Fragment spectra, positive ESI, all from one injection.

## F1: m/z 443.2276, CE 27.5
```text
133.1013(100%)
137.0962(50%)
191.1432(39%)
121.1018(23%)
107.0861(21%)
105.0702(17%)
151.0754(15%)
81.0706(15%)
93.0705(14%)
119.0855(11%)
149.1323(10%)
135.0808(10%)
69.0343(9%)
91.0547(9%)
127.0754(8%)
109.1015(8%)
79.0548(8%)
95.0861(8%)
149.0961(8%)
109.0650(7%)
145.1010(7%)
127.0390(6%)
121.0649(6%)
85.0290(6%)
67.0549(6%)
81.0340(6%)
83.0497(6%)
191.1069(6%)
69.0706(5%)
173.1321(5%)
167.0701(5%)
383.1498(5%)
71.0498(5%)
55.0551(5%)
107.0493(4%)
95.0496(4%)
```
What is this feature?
Tentative composition C22H35O9+. Confidence 0.82.
Peak assignments: 191.1432: C13H19O+ | 191.1069: C12H15O2+ | 173.1321: C13H17+ | 167.0701: C9H11O3+ | 151.0754: C9H11O2+ | 149.1323: C11H17+ | 149.0961: C10H13O+ | 145.1010: C11H13+ | 137.0962: C9H13O+ | 135.0808: C9H11O+ | 133.1013: C10H13+ | 127.0754: C7H11O2+ | 127.0390: C6H7O3+ | 121.1018: C9H13+ | 121.0649: C8H9O+ | 119.0855: C9H11+ | 109.1015: C8H13+ | 109.0650: C7H9O+ | 107.0861: C8H11+ | 107.0493: C7H7O+ | 105.0702: C8H9+ | 95.0861: C7H11+ | 93.0705: C7H9+ | 91.0547: C7H7+ | 85.0290: C4H5O2+ | 83.0497: C5H7O+ | 81.0706: C6H9+ | 81.0340: C5H5O+ | 79.0548: C6H7+ | 71.0498: C4H7O+ | 69.0706: C5H9+ | 69.0343: C4H5O+ | 67.0549: C5H7+ | 55.0551: C4H7+

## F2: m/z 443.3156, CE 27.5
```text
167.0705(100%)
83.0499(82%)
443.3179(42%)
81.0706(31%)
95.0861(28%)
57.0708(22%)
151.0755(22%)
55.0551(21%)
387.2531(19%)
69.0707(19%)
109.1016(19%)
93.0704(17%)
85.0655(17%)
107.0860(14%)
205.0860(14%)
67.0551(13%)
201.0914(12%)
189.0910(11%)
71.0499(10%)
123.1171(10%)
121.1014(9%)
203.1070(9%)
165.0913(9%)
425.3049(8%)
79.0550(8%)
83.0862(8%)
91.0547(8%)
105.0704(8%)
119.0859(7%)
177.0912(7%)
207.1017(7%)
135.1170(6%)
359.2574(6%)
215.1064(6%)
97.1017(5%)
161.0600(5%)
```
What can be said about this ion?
The ion is C28H43O4+. Class: Prenol lipids. Confidence 1.00.
Peak assignments: 443.3179: C28H43O4+ precursor | 425.3049: C28H41O3+ (H2O lost) | 387.2531: C24H35O4+ (C4H8 lost) | 215.1064: C14H15O2+ | 207.1017: C12H15O3+ | 205.0860: C12H13O3+ | 203.1070: C13H15O2+ | 201.0914: C13H13O2+ | 189.0910: C12H13O2+ | 177.0912: C11H13O2+ | 167.0705: C9H11O3+ | 165.0913: C10H13O2+ | 161.0600: C10H9O2+ | 151.0755: C9H11O2+ | 135.1170: C10H15+ | 123.1171: C9H15+ | 121.1014: C9H13+ | 119.0859: C9H11+ | 109.1016: C8H13+ | 107.0860: C8H11+ | 105.0704: C8H9+ | 97.1017: C7H13+ | 95.0861: C7H11+ | 93.0704: C7H9+ | 91.0547: C7H7+ | 85.0655: C5H9O+ | 83.0862: C6H11+ | 83.0499: C5H7O+ | 81.0706: C6H9+ | 79.0550: C6H7+ | 71.0499: C4H7O+ | 69.0707: C5H9+ | 67.0551: C5H7+ | 57.0708: C4H9+ | 55.0551: C4H7+

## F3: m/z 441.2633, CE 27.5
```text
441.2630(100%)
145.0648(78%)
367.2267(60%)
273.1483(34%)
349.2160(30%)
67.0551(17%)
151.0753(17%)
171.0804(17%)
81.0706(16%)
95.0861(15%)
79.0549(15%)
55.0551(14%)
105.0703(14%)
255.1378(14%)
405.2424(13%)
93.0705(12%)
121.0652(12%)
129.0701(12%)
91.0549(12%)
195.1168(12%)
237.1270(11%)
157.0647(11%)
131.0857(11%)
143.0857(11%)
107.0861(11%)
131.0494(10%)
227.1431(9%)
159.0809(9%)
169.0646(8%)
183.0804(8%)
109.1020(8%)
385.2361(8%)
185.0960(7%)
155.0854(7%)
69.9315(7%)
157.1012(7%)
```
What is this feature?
The ion is C27H37O5+. Confidence 0.93.
Peak assignments: 441.2630: C27H37O5+ precursor | 405.2424: C27H33O3+ (2 H2O lost) | 367.2267: C24H31O3+ (C3H6O2 lost) | 349.2160: C24H29O2+ (C3H8O3 lost) | 273.1483: C17H21O3+ (C10H16O2 lost) | 255.1378: C17H19O2+ (C10H18O3 lost) | 237.1270: C17H17O+ | 227.1431: C16H19O+ | 195.1168: C15H15+ | 185.0960: C13H13O+ | 183.0804: C13H11O+ | 171.0804: C12H11O+ | 169.0646: C12H9O+ | 159.0809: C11H11O+ | 157.1012: C12H13+ | 157.0647: C11H9O+ | 155.0854: C12H11+ | 151.0753: C9H11O2+ | 145.0648: C10H9O+ | 143.0857: C11H11+ | 131.0857: C10H11+ | 131.0494: C9H7O+ | 129.0701: C10H9+ | 121.0652: C8H9O+ | 109.1020: C8H13+ | 107.0861: C8H11+ | 105.0703: C8H9+ | 95.0861: C7H11+ | 93.0705: C7H9+ | 91.0549: C7H7+ | 81.0706: C6H9+ | 79.0549: C6H7+ | 67.0551: C5H7+ | 55.0551: C4H7+

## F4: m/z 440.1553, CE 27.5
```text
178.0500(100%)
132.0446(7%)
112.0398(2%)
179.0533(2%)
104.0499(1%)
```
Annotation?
Tentative composition C20H26NO10+. Confidence 0.80.
Peak assignments: 178.0500: C9H8NO3+ | 132.0446: C8H6NO+

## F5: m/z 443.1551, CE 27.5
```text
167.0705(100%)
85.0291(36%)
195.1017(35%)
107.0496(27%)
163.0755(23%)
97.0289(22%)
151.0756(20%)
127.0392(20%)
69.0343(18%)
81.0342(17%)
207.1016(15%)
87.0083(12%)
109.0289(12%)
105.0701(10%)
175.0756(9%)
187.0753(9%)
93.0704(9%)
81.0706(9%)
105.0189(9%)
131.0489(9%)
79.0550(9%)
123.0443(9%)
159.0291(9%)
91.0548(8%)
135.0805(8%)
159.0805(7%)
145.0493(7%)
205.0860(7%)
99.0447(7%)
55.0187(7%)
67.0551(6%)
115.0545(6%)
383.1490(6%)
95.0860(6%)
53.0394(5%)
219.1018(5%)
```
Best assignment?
Likely formula C20H26O11 ([M+H]+, ion C20H27O11+). Confidence 0.93.
Peak assignments: 219.1018: C13H15O3+ | 207.1016: C12H15O3+ | 205.0860: C12H13O3+ | 195.1017: C11H15O3+ | 187.0753: C12H11O2+ | 175.0756: C11H11O2+ | 167.0705: C9H11O3+ | 163.0755: C10H11O2+ | 159.0805: C11H11O+ | 159.0291: C6H7O5+ | 151.0756: C9H11O2+ | 145.0493: C6H9O4+ | 135.0805: C9H11O+ | 131.0489: C9H7O+ | 127.0392: C6H7O3+ | 123.0443: C7H7O2+ | 115.0545: C9H7+ | 109.0289: C6H5O2+ | 107.0496: C7H7O+ | 105.0701: C8H9+ | 105.0189: C3H5O4+ | 99.0447: C5H7O2+ | 97.0289: C5H5O2+ | 95.0860: C7H11+ | 93.0704: C7H9+ | 91.0548: C7H7+ | 87.0083: C3H3O3+ | 85.0291: C4H5O2+ | 81.0706: C6H9+ | 81.0342: C5H5O+ | 79.0550: C6H7+ | 69.0343: C4H5O+ | 67.0551: C5H7+ | 55.0187: C3H3O+ | 53.0394: C4H5+

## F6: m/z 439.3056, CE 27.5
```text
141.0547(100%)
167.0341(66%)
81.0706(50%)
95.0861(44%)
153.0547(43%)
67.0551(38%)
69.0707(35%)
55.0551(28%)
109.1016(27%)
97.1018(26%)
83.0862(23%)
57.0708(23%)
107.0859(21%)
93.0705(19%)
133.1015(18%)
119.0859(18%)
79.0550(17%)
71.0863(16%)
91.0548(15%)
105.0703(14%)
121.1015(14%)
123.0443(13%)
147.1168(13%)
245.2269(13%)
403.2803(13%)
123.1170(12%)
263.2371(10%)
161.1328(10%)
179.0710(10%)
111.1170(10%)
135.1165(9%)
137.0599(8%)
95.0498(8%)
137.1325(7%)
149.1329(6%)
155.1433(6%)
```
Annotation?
Likely formula C25H42O6 ([M+H]+, ion C25H43O6+). Confidence 1.00.
Peak assignments: 263.2371: C18H31O+ (C7H12O5 lost) | 245.2269: C18H29+ (C7H14O6 lost) | 179.0710: C10H11O3+ | 167.0341: C8H7O4+ | 161.1328: C12H17+ | 155.1433: C10H19O+ | 153.0547: C8H9O3+ | 149.1329: C11H17+ | 147.1168: C11H15+ | 141.0547: C7H9O3+ | 137.1325: C10H17+ | 137.0599: C8H9O2+ | 135.1165: C10H15+ | 133.1015: C10H13+ | 123.1170: C9H15+ | 123.0443: C7H7O2+ | 121.1015: C9H13+ | 119.0859: C9H11+ | 111.1170: C8H15+ | 109.1016: C8H13+ | 107.0859: C8H11+ | 105.0703: C8H9+ | 97.1018: C7H13+ | 95.0861: C7H11+ | 95.0498: C6H7O+ | 93.0705: C7H9+ | 91.0548: C7H7+ | 83.0862: C6H11+ | 81.0706: C6H9+ | 79.0550: C6H7+ | 71.0863: C5H11+ | 69.0707: C5H9+ | 67.0551: C5H7+ | 57.0708: C4H9+ | 55.0551: C4H7+

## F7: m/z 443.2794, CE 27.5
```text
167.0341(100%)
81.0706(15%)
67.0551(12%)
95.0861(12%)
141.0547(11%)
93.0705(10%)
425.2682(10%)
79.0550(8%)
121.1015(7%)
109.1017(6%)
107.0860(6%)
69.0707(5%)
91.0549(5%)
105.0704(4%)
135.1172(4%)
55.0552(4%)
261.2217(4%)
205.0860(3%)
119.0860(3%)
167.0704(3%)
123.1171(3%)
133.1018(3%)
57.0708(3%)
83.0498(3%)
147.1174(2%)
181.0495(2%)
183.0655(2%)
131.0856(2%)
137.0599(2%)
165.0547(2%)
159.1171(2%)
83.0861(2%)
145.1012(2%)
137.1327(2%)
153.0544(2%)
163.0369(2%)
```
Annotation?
The ion is C27H39O5+. Confidence 1.00.
Peak assignments: 425.2682: C27H37O4+ (H2O lost) | 167.0341: C8H7O4+ | 141.0547: C7H9O3+ | 121.1015: C9H13+ | 109.1017: C8H13+ | 107.0860: C8H11+ | 105.0704: C8H9+ | 95.0861: C7H11+ | 93.0705: C7H9+ | 91.0549: C7H7+ | 81.0706: C6H9+ | 79.0550: C6H7+ | 69.0707: C5H9+ | 67.0551: C5H7+

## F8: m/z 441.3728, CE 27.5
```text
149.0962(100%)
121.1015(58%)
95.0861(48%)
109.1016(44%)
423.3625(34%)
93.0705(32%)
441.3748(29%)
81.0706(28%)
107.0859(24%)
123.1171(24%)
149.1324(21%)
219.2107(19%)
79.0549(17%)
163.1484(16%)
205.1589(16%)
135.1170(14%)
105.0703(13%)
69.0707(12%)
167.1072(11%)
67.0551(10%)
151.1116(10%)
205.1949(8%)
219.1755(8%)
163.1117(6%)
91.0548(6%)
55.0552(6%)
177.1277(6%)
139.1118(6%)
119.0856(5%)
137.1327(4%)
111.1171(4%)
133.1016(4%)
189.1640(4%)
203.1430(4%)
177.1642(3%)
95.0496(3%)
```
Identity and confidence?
Likely formula C30H48O2 ([M+H]+, ion C30H49O2+). Class: Prenol lipids. Confidence 0.76.
Peak assignments: 441.3748: C30H49O2+ precursor | 423.3625: C30H47O+ (H2O lost) | 219.2107: C16H27+ | 219.1755: C15H23O+ | 205.1949: C15H25+ | 205.1589: C14H21O+ | 177.1277: C12H17O+ | 167.1072: C10H15O2+ | 163.1484: C12H19+ | 163.1117: C11H15O+ | 151.1116: C10H15O+ | 149.1324: C11H17+ | 149.0962: C10H13O+ | 139.1118: C9H15O+ | 137.1327: C10H17+ | 135.1170: C10H15+ | 123.1171: C9H15+ | 121.1015: C9H13+ | 119.0856: C9H11+ | 109.1016: C8H13+ | 107.0859: C8H11+ | 105.0703: C8H9+ | 95.0861: C7H11+ | 93.0705: C7H9+ | 91.0548: C7H7+ | 81.0706: C6H9+ | 79.0549: C6H7+ | 69.0707: C5H9+ | 67.0551: C5H7+ | 55.0552: C4H7+
Possible structures for C30H48O2 [M+H]+ (probability): allobetulone, CC1(C)CCC23CCC4(C)C(CCC5C6(C)CCC(=O)C(C)(C)C6CCC54C)C2C1OC3 (8%) | Canophyllal, CC1C(=O)CCC2C1(C)CCC1C2(C)CCC2(C)C3CC(C)(C)CCC3(C=O)CCC12C (6%) | not listed (86%)

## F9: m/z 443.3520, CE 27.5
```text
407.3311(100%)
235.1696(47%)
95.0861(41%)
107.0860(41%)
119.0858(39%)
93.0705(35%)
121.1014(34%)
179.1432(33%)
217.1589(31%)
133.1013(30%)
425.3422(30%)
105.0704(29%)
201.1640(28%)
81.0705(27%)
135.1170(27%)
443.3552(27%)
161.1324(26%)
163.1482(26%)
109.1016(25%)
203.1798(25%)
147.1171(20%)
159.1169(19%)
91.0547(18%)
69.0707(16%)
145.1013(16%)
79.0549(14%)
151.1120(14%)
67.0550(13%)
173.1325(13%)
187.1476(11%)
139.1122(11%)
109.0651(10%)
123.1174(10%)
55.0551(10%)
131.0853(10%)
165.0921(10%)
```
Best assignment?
Level 3: related to the [M+H-2H2O]+ ion of Protopanaxatriol, CC(C)=CCCC(C)(O)C1CCC2(C)C1C(O)CC1C3(C)CCC(O)C(C)(C)C3C(O)CC12C, with +O -CH2 (+1.9793 Da). Ion formula C29H47O3+. The link is tentative.
Peak assignments: 443.3552: C29H47O3+ precursor | 425.3422: C29H45O2+ (H2O lost) | 407.3311: C29H43O+ (2 H2O lost) | 217.1589: C15H21O+ | 203.1798: C15H23+ | 201.1640: C15H21+ | 187.1476: C14H19+ | 179.1432: C12H19O+ | 173.1325: C13H17+ | 163.1482: C12H19+ | 161.1324: C12H17+ | 159.1169: C12H15+ | 151.1120: C10H15O+ | 147.1171: C11H15+ | 145.1013: C11H13+ | 135.1170: C10H15+ | 133.1013: C10H13+ | 131.0853: C10H11+ | 123.1174: C9H15+ | 121.1014: C9H13+ | 119.0858: C9H11+ | 109.1016: C8H13+ | 109.0651: C7H9O+ | 107.0860: C8H11+ | 105.0704: C8H9+ | 95.0861: C7H11+ | 93.0705: C7H9+ | 91.0547: C7H7+ | 81.0705: C6H9+ | 79.0549: C6H7+ | 69.0707: C5H9+ | 67.0550: C5H7+ | 55.0551: C4H7+

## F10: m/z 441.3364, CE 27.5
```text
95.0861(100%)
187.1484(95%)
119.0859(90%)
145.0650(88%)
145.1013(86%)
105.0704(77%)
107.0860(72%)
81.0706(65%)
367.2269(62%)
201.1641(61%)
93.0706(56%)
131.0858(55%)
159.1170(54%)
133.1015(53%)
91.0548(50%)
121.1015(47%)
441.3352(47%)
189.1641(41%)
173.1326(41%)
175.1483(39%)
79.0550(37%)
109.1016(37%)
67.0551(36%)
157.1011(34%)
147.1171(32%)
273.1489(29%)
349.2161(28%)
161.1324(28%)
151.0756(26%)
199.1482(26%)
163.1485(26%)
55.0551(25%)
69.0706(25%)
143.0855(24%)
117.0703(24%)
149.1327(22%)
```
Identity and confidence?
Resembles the [M+H-H2O]+ spectrum of Asiatic Acid (CC1CCC2(C(=O)O)CCC3(C)C(=CCC4C5(C)CC(O)C(O)C(C)(CO)C5CCC43C)C2C1C, m/z 471.3469); the precursor differs by -CH2O. Ion formula C29H45O3+. The link is tentative.
Peak assignments: 441.3352: C29H45O3+ precursor | 201.1641: C15H21+ | 199.1482: C15H19+ | 189.1641: C14H21+ | 187.1484: C14H19+ | 175.1483: C13H19+ | 173.1326: C13H17+ | 163.1485: C12H19+ | 161.1324: C12H17+ | 159.1170: C12H15+ | 157.1011: C12H13+ | 149.1327: C11H17+ | 147.1171: C11H15+ | 145.1013: C11H13+ | 143.0855: C11H11+ | 133.1015: C10H13+ | 131.0858: C10H11+ | 121.1015: C9H13+ | 119.0859: C9H11+ | 117.0703: C9H9+ | 109.1016: C8H13+ | 107.0860: C8H11+ | 105.0704: C8H9+ | 95.0861: C7H11+ | 93.0706: C7H9+ | 91.0548: C7H7+ | 81.0706: C6H9+ | 79.0550: C6H7+ | 69.0706: C5H9+ | 67.0551: C5H7+ | 55.0551: C4H7+

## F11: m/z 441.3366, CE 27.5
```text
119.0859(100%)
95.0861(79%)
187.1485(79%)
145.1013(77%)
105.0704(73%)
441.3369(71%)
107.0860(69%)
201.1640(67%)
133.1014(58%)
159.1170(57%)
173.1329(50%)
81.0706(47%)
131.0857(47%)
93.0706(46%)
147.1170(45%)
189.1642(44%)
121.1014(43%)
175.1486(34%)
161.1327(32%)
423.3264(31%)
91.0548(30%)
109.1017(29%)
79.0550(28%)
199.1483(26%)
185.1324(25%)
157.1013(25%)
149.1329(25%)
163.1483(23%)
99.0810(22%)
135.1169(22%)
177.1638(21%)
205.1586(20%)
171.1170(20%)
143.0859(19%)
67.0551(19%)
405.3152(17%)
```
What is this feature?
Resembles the [M+H-H2O]+ spectrum of Asiatic Acid (CC1CCC2(C(=O)O)CCC3(C)C(=CCC4C5(C)CC(O)C(O)C(C)(CO)C5CCC43C)C2C1C, m/z 471.3469); the precursor differs by -CH2O. That gives C29H45O3+. The link is tentative.
Peak assignments: 441.3369: C29H45O3+ precursor | 423.3264: C29H43O2+ (H2O lost) | 405.3152: C29H41O+ (2 H2O lost) | 205.1586: C14H21O+ | 201.1640: C15H21+ | 199.1483: C15H19+ | 189.1642: C14H21+ | 187.1485: C14H19+ | 177.1638: C13H21+ | 175.1486: C13H19+ | 173.1329: C13H17+ | 171.1170: C13H15+ | 163.1483: C12H19+ | 161.1327: C12H17+ | 159.1170: C12H15+ | 157.1013: C12H13+ | 149.1329: C11H17+ | 147.1170: C11H15+ | 145.1013: C11H13+ | 143.0859: C11H11+ | 135.1169: C10H15+ | 133.1014: C10H13+ | 131.0857: C10H11+ | 121.1014: C9H13+ | 119.0859: C9H11+ | 109.1017: C8H13+ | 107.0860: C8H11+ | 105.0704: C8H9+ | 95.0861: C7H11+ | 93.0706: C7H9+ | 91.0548: C7H7+ | 81.0706: C6H9+ | 79.0550: C6H7+ | 67.0551: C5H7+

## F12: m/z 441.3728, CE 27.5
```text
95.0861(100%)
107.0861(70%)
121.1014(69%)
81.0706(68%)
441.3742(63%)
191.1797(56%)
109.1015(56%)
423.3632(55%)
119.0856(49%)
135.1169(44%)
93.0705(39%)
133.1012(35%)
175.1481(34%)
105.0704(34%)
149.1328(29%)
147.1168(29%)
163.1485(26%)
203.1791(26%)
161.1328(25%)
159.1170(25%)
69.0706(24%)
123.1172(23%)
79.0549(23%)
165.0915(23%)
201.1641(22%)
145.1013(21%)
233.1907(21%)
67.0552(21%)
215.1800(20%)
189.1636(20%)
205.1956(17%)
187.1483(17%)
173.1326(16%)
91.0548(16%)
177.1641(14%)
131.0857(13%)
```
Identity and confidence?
Likely formula C30H48O2 ([M+H]+, ion C30H49O2+). Confidence 0.83.
Peak assignments: 441.3742: C30H49O2+ precursor | 423.3632: C30H47O+ (H2O lost) | 233.1907: C16H25O+ | 215.1800: C16H23+ | 205.1956: C15H25+ | 203.1791: C15H23+ | 201.1641: C15H21+ | 191.1797: C14H23+ | 189.1636: C14H21+ | 187.1483: C14H19+ | 177.1641: C13H21+ | 175.1481: C13H19+ | 173.1326: C13H17+ | 165.0915: C10H13O2+ | 163.1485: C12H19+ | 161.1328: C12H17+ | 159.1170: C12H15+ | 149.1328: C11H17+ | 147.1168: C11H15+ | 145.1013: C11H13+ | 135.1169: C10H15+ | 133.1012: C10H13+ | 131.0857: C10H11+ | 123.1172: C9H15+ | 121.1014: C9H13+ | 119.0856: C9H11+ | 109.1015: C8H13+ | 107.0861: C8H11+ | 105.0704: C8H9+ | 95.0861: C7H11+ | 93.0705: C7H9+ | 91.0548: C7H7+ | 81.0706: C6H9+ | 79.0549: C6H7+ | 69.0706: C5H9+ | 67.0552: C5H7+
Possible structures for C30H48O2 [M+H]+ (probability): allobetulone, CC1(C)CCC23CCC4(C)C(CCC5C6(C)CCC(=O)C(C)(C)C6CCC54C)C2C1OC3 (8%) | Canophyllal, CC1C(=O)CCC2C1(C)CCC1C2(C)CCC2(C)C3CC(C)(C)CCC3(C=O)CCC12C (6%) | not listed (86%)

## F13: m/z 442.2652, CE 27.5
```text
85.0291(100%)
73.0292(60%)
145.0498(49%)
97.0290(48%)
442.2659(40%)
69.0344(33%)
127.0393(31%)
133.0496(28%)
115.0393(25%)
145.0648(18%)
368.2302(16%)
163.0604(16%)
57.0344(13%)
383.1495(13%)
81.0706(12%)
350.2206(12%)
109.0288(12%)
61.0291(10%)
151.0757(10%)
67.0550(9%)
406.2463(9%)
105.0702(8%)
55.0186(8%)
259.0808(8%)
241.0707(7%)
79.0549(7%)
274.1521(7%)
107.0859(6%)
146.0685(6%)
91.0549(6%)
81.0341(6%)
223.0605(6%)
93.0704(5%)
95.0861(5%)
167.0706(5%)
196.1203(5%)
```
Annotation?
[M+NH4]+ of C19H36O10: CCCCCCCCOC1OC(COC2OCC(O)C(O)C2O)C(O)C(O)C1O, or an isomer much like it. Class: Fatty Acyls. Confidence 0.94.
Peak assignments: 442.2659: C19H40NO10+ precursor | 241.0707: C11H13O6+ | 223.0605: C11H11O5+ | 167.0706: C9H11O3+ | 163.0604: C6H11O5+ | 151.0757: C9H11O2+ | 145.0648: C10H9O+ | 145.0498: C6H9O4+ | 133.0496: C5H9O4+ | 127.0393: C6H7O3+ | 115.0393: C5H7O3+ | 109.0288: C6H5O2+ | 107.0859: C8H11+ | 105.0702: C8H9+ | 97.0290: C5H5O2+ | 95.0861: C7H11+ | 93.0704: C7H9+ | 91.0549: C7H7+ | 85.0291: C4H5O2+ | 81.0706: C6H9+ | 81.0341: C5H5O+ | 79.0549: C6H7+ | 73.0292: C3H5O2+ | 69.0344: C4H5O+ | 67.0550: C5H7+ | 61.0291: C2H5O2+ | 57.0344: C3H5O+ | 55.0186: C3H3O+
Possible structures for C19H36O10 [M+NH4]+ (probability): CCCCCCCCOC1OC(COC2OCC(O)C(O)C2O)C(O)C(O)C1O (14%) | not listed (86%)

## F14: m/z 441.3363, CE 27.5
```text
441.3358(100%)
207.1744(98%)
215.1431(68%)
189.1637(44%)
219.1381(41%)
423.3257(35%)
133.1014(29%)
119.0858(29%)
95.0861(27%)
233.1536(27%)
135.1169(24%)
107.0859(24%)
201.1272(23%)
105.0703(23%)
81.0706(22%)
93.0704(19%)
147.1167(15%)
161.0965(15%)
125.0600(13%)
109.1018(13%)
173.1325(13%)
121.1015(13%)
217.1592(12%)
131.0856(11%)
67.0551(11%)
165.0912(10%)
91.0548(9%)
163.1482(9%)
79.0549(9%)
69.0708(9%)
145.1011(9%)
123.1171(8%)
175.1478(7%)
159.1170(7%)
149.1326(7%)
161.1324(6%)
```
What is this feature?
Likely formula C29H44O3 ([M+H]+, ion C29H45O3+). Confidence 0.79.
Peak assignments: 441.3358: C29H45O3+ precursor | 423.3257: C29H43O2+ (H2O lost) | 233.1536: C15H21O2+ | 219.1381: C14H19O2+ | 217.1592: C15H21O+ | 215.1431: C15H19O+ | 207.1744: C14H23O+ | 201.1272: C14H17O+ | 189.1637: C14H21+ | 175.1478: C13H19+ | 173.1325: C13H17+ | 165.0912: C10H13O2+ | 163.1482: C12H19+ | 161.1324: C12H17+ | 161.0965: C11H13O+ | 159.1170: C12H15+ | 149.1326: C11H17+ | 147.1167: C11H15+ | 145.1011: C11H13+ | 135.1169: C10H15+ | 133.1014: C10H13+ | 131.0856: C10H11+ | 125.0600: C7H9O2+ | 123.1171: C9H15+ | 121.1015: C9H13+ | 119.0858: C9H11+ | 109.1018: C8H13+ | 107.0859: C8H11+ | 105.0703: C8H9+ | 95.0861: C7H11+ | 93.0704: C7H9+ | 91.0548: C7H7+ | 81.0706: C6H9+ | 79.0549: C6H7+ | 69.0708: C5H9+ | 67.0551: C5H7+

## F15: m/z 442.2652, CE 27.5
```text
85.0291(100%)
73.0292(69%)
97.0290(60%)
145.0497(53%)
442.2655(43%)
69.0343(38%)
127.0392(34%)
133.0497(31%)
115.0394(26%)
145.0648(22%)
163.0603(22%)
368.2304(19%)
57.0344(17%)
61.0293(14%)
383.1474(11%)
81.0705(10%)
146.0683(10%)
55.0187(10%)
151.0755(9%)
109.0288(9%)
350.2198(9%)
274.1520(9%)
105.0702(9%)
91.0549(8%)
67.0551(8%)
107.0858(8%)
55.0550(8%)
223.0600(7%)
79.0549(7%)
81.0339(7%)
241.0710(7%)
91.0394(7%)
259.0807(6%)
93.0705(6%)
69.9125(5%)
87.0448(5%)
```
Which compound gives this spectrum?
[M+NH4]+ of C19H36O10: CCCCCCCCOC1OC(COC2OCC(O)C(O)C2O)C(O)C(O)C1O, or an isomer much like it. Confidence 0.94.
Peak assignments: 442.2655: C19H40NO10+ precursor | 241.0710: C11H13O6+ | 223.0600: C11H11O5+ | 163.0603: C6H11O5+ | 151.0755: C9H11O2+ | 145.0648: C10H9O+ | 145.0497: C6H9O4+ | 133.0497: C5H9O4+ | 127.0392: C6H7O3+ | 115.0394: C5H7O3+ | 109.0288: C6H5O2+ | 107.0858: C8H11+ | 105.0702: C8H9+ | 97.0290: C5H5O2+ | 93.0705: C7H9+ | 91.0549: C7H7+ | 91.0394: C3H7O3+ | 87.0448: C4H7O2+ | 85.0291: C4H5O2+ | 81.0705: C6H9+ | 81.0339: C5H5O+ | 79.0549: C6H7+ | 73.0292: C3H5O2+ | 69.0343: C4H5O+ | 67.0551: C5H7+ | 61.0293: C2H5O2+ | 57.0344: C3H5O+ | 55.0550: C4H7+ | 55.0187: C3H3O+
Possible structures for C19H36O10 [M+NH4]+ (probability): CCCCCCCCOC1OC(COC2OCC(O)C(O)C2O)C(O)C(O)C1O (14%) | not listed (86%)

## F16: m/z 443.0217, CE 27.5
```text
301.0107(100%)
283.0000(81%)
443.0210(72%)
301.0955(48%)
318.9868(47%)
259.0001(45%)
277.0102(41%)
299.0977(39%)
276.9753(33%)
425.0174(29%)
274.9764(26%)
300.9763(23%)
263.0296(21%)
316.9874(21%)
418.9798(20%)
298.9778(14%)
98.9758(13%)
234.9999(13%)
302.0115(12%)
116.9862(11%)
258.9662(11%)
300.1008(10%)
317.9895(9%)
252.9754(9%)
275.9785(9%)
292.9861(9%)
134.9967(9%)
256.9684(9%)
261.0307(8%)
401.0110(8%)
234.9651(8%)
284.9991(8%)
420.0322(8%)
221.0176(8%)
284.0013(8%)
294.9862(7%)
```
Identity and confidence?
Not annotated.

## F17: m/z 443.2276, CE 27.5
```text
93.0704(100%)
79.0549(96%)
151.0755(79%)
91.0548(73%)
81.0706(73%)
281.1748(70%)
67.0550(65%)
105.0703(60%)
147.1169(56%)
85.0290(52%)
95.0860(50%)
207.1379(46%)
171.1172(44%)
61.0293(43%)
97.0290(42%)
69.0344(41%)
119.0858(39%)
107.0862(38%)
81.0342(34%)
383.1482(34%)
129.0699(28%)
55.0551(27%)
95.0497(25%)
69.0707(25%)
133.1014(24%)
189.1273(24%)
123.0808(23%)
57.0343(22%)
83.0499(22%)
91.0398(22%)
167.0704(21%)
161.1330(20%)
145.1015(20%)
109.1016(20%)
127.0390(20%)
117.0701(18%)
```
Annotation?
The ion is C22H35O9+. Confidence 0.98.
Peak assignments: 281.1748: C16H25O4+ (C6H10O5 lost) | 207.1379: C13H19O2+ | 189.1273: C13H17O+ | 171.1172: C13H15+ | 167.0704: C9H11O3+ | 161.1330: C12H17+ | 151.0755: C9H11O2+ | 147.1169: C11H15+ | 145.1015: C11H13+ | 133.1014: C10H13+ | 129.0699: C10H9+ | 127.0390: C6H7O3+ | 123.0808: C8H11O+ | 119.0858: C9H11+ | 117.0701: C9H9+ | 109.1016: C8H13+ | 107.0862: C8H11+ | 105.0703: C8H9+ | 97.0290: C5H5O2+ | 95.0860: C7H11+ | 95.0497: C6H7O+ | 93.0704: C7H9+ | 91.0548: C7H7+ | 91.0398: C3H7O3+ | 85.0290: C4H5O2+ | 83.0499: C5H7O+ | 81.0706: C6H9+ | 81.0342: C5H5O+ | 79.0549: C6H7+ | 69.0707: C5H9+ | 69.0344: C4H5O+ | 67.0550: C5H7+ | 61.0293: C2H5O2+ | 57.0343: C3H5O+ | 55.0551: C4H7+

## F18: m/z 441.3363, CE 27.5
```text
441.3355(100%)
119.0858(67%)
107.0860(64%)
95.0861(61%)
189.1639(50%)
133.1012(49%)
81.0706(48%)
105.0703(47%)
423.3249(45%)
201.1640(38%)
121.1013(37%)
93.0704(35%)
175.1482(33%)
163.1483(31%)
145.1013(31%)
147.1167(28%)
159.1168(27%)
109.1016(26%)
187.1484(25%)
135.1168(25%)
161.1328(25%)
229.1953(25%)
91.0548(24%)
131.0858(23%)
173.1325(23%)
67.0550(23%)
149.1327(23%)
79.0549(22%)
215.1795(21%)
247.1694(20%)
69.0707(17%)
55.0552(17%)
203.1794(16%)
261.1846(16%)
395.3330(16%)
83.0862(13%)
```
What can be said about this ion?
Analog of 3-Hydroxy-11-ursen-28,13-olide (CC1CCC23CCC4(C)C5(C)CCC6C(C)(C)C(O)CCC6(C)C5C=CC4(OC2=O)C3C1C); mass difference -14.0157, -CH2. So [M+H]+ of C29H44O3. Reads as one CH2 fewer (demethylated form or lower homolog). The link is tentative.
Peak assignments: 441.3355: C29H45O3+ precursor | 261.1846: C17H25O2+ (C12H20O lost) | 247.1694: C16H23O2+ (C13H22O lost) | 229.1953: C17H25+ | 215.1795: C16H23+ | 203.1794: C15H23+ | 201.1640: C15H21+ | 189.1639: C14H21+ | 187.1484: C14H19+ | 175.1482: C13H19+ | 173.1325: C13H17+ | 163.1483: C12H19+ | 161.1328: C12H17+ | 159.1168: C12H15+ | 149.1327: C11H17+ | 147.1167: C11H15+ | 145.1013: C11H13+ | 135.1168: C10H15+ | 133.1012: C10H13+ | 131.0858: C10H11+ | 121.1013: C9H13+ | 119.0858: C9H11+ | 109.1016: C8H13+ | 107.0860: C8H11+ | 105.0703: C8H9+ | 95.0861: C7H11+ | 93.0704: C7H9+ | 91.0548: C7H7+ | 81.0706: C6H9+ | 79.0549: C6H7+ | 69.0707: C5H9+ | 67.0550: C5H7+ | 55.0552: C4H7+

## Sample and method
Source given for the study: Syzygium hancei
Instrument: Q Exactive
Study: Reference metabolome of Syzygium hancei, several tissues, redundant spectra removed
